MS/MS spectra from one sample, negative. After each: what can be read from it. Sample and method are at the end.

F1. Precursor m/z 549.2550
57.0345 Th, 60 <C3H5O->; 58.0059 Th, 51; 59.0138 Th, 999 <C2H3O2->; 61.9883 Th, 460; 71.0138 Th, 864 <C3H3O2->; 72.9931 Th, 79 <C2HO3->; 73.0295 Th, 64 <C3H5O2->; 83.0139 Th, 57 <C4H3O2->; 85.0296 Th, 168 <C4H5O2->; 87.0087 Th, 61 <C3H3O3->; 89.0245 Th, 966 <C3H5O3->; 95.0138 Th, 65 <C5H3O2->; 101.0244 Th, 530 <C4H5O3->; 113.0245 Th, 385 <C5H5O3->; 119.0350 Th, 475 <C4H7O4->; 134.0375 Th, 56; 143.0350 Th, 83 <C6H7O4->; 161.0457 Th, 195 <C6H9O5->; 179.0561 Th, 229 <C6H11O6->; 271.0974 Th, 60 <C16H15O4->; 387.2021 Th, 114 <C19H31O8- loss of C6H10O5>; 549.2540 Th, 678 <precursor>
ID: Ion formula C25H41O13-; adduct and structure open. Energy setting: 27.5.

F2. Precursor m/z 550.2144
59.0138 Th, 289 <C2H3O2->; 61.9883 Th, 999; 71.0139 Th, 95 <C3H3O2->; 73.0295 Th, 113 <C3H5O2->; 78.9594 Th, 11; 83.0139 Th, 43 <C4H3O2->; 89.0245 Th, 31; 101.0244 Th, 121 <C4H5O3->; 113.0244 Th, 37; 119.0348 Th, 15; 131.0355 Th, 11; 149.0458 Th, 22; 161.0457 Th, 46 <C6H9O5->
ID: The ion is best explained as C23H36NO14-. Energy setting: 27.5.

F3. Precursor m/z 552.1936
57.0343 Th, 36; 59.0138 Th, 472 <C2H3O2->; 61.9883 Th, 999; 71.0139 Th, 112 <C3H3O2->; 73.0293 Th, 73 <C3H5O2->; 83.0138 Th, 25; 85.0293 Th, 31; 89.0244 Th, 47 <C3H5O3->; 99.0085 Th, 19; 101.0244 Th, 128 <C4H5O3->; 113.0245 Th, 87 <C5H5O3->; 119.0351 Th, 29; 121.0293 Th, 34; 149.0450 Th, 29; 161.0459 Th, 62 <C6H9O5->; 165.0191 Th, 22; 221.0660 Th, 29; 223.1341 Th, 106 <C13H19O3->; 255.0299 Th, 25; 284.0319 Th, 24; 445.2083 Th, 33; 465.1216 Th, 27
ID: Precursor ion composition C22H34NO15-; no structure assigned. Energy setting: 27.5.

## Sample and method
Source given for the study: Allium macrostemon
Mass spectrometer: Q Exactive
Study: Reference metabolome of Allium macrostemon, several tissues, redundant spectra removed
